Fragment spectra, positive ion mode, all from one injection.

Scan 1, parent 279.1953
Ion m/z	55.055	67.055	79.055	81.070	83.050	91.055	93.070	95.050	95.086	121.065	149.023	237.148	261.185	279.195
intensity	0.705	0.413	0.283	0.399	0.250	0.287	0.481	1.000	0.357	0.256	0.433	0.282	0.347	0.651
annotation	C4H7+	C5H7+	C6H7+	C6H9+	C5H7O+	C7H7+	C7H9+	C6H7O+	C7H11+	C8H9O+	-	C14H21O3+ (C3H6 lost)	C17H25O2+ (H2O lost)	C17H27O3+ (precursor)
The ion is C17H27O3+. Estimated probability 0.99. Collision energy 27.5.

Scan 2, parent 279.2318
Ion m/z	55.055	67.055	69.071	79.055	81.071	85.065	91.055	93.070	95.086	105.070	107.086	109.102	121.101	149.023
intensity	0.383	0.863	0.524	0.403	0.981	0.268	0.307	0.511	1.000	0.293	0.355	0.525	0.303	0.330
annotation	C4H7+	C5H7+	C5H9+	C6H7+	C6H9+	C5H9O+	C7H7+	C7H9+	C7H11+	C8H9+	C8H11+	C8H13+	C9H13+	-
The ion is C18H31O2+. Class: Fatty Acyls. Estimated probability 1.00. Collision energy 27.5.

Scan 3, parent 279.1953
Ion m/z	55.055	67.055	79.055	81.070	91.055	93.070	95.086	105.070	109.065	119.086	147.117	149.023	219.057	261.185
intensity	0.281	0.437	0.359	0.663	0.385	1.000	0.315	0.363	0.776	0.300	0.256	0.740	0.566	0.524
annotation	C4H7+	C5H7+	C6H7+	C6H9+	C7H7+	C7H9+	C7H11+	C8H9+	C7H9O+	C9H11+	C11H15+	-	-	C17H25O2+ (H2O lost)
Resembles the [M+H-H2O]+ spectrum of FA 18:3;O2 (m/z 293.2111); the precursor differs by -CH2. That gives C17H27O3+. The formula is firmer than the structure. Collision energy 27.5.

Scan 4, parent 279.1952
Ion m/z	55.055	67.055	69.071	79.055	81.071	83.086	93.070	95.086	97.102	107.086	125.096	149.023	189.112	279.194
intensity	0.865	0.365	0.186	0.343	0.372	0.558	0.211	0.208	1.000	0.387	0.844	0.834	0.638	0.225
annotation	C4H7+	C5H7+	C5H9+	C6H7+	C6H9+	C6H11+	C7H9+	C7H11+	C7H13+	C8H11+	C8H13O+	-	-	C17H27O3+ (precursor)
The ion is C17H27O3+. Estimated probability 0.98. Collision energy 27.5.

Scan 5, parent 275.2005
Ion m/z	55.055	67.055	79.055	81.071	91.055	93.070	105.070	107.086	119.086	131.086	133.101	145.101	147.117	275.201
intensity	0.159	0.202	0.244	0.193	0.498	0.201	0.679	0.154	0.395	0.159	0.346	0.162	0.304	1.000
annotation	C4H7+	C5H7+	C6H7+	C6H9+	C7H7+	C7H9+	C8H9+	C8H11+	C9H11+	C10H11+	C10H13+	C11H13+	C11H15+	C18H27O2+ (precursor)
The ion is C18H27O2+. Class: Fatty Acyls. Estimated probability 1.00. Collision energy 27.5.

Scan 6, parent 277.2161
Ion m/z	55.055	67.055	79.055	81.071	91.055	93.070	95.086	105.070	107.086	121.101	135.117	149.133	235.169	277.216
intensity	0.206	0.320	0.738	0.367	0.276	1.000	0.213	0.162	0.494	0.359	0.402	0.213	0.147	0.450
annotation	C4H7+	C5H7+	C6H7+	C6H9+	C7H7+	C7H9+	C7H11+	C8H9+	C8H11+	C9H13+	C10H15+	C11H17+	C15H23O2+ (C3H6 lost)	C18H29O2+ (precursor)
The ion is C18H29O2+. Class: Fatty Acyls. Estimated probability 1.00. Collision energy 27.5.

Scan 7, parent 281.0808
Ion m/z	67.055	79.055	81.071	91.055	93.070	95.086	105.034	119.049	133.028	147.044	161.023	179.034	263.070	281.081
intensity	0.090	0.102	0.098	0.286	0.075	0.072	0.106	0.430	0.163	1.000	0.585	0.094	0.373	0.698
annotation	C5H7+	C6H7+	-	C7H7+	-	-	C7H5O+	C8H7O+	C8H5O2+	C9H7O2+	C9H5O3+	C9H7O4+	C17H11O3+ (H2O lost)	C17H13O4+ (precursor)
The ion is C17H13O4+. Class: Linear 1,3-diarylpropanoids. Estimated probability 1.00. Collision energy 27.5.

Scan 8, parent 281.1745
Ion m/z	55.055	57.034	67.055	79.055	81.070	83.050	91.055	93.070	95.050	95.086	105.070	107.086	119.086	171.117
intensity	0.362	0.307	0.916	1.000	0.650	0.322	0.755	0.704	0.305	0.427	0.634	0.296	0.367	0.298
annotation	C4H7+	C3H5O+	C5H7+	C6H7+	C6H9+	C5H7O+	C7H7+	C7H9+	C6H7O+	C7H11+	C8H9+	C8H11+	C9H11+	C13H15+
The ion is C16H25O4+. Estimated probability 1.00. Collision energy 27.5.

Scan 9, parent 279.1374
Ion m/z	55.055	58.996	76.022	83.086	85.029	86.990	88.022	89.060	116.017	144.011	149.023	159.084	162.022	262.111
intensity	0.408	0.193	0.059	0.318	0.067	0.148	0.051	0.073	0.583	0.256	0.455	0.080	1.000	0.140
annotation	C4H7+	C2H3S+	C2H6NS+	C6H11+	C4H5O2+	C3H3OS+	C3H6NS+	C4H9O2+	C4H6NOS+	C5H6NO2S+	C8H5O3+	C8H15OS+	C5H8NO3S+	C11H20NO4S+ (NH3 lost)
The ion is C11H23N2O4S+. Class: Carboxylic acids and derivatives. Estimated probability 0.99. Collision energy 27.5.

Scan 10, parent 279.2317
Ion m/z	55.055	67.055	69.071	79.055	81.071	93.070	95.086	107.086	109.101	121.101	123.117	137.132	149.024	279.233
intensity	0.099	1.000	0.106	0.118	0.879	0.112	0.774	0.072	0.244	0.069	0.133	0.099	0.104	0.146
annotation	C4H7+	C5H7+	C5H9+	C6H7+	C6H9+	C7H9+	C7H11+	C8H11+	C8H13+	C9H13+	C9H15+	C10H17+	-	C18H31O2+ (precursor)
The ion is C18H31O2+. Class: Fatty Acyls. Estimated probability 1.00. Collision energy 27.5.

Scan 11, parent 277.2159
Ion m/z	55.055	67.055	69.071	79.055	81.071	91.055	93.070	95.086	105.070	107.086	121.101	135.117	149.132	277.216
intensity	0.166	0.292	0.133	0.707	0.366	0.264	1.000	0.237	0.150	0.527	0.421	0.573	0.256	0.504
annotation	C4H7+	C5H7+	C5H9+	C6H7+	C6H9+	C7H7+	C7H9+	C7H11+	C8H9+	C8H11+	C9H13+	C10H15+	C11H17+	C18H29O2+ (precursor)
The ion is C18H29O2+. Estimated probability 1.00. Collision energy 27.5.

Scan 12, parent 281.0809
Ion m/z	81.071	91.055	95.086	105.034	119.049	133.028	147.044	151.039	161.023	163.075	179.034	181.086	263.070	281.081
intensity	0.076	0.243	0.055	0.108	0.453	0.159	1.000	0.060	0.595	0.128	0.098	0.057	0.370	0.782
annotation	-	C7H7+	-	C7H5O+	C8H7O+	C8H5O2+	C9H7O2+	C8H7O3+	C9H5O3+	-	C9H7O4+	-	C17H11O3+ (H2O lost)	C17H13O4+ (precursor)
The ion is C17H13O4+. Class: Linear 1,3-diarylpropanoids. Estimated probability 1.00. Collision energy 27.5.

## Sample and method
Study organism: Morus alba
Mass spectrometer: Q Exactive
Data set: Reference metabolome of Morus alba, several tissues, redundant spectra removed
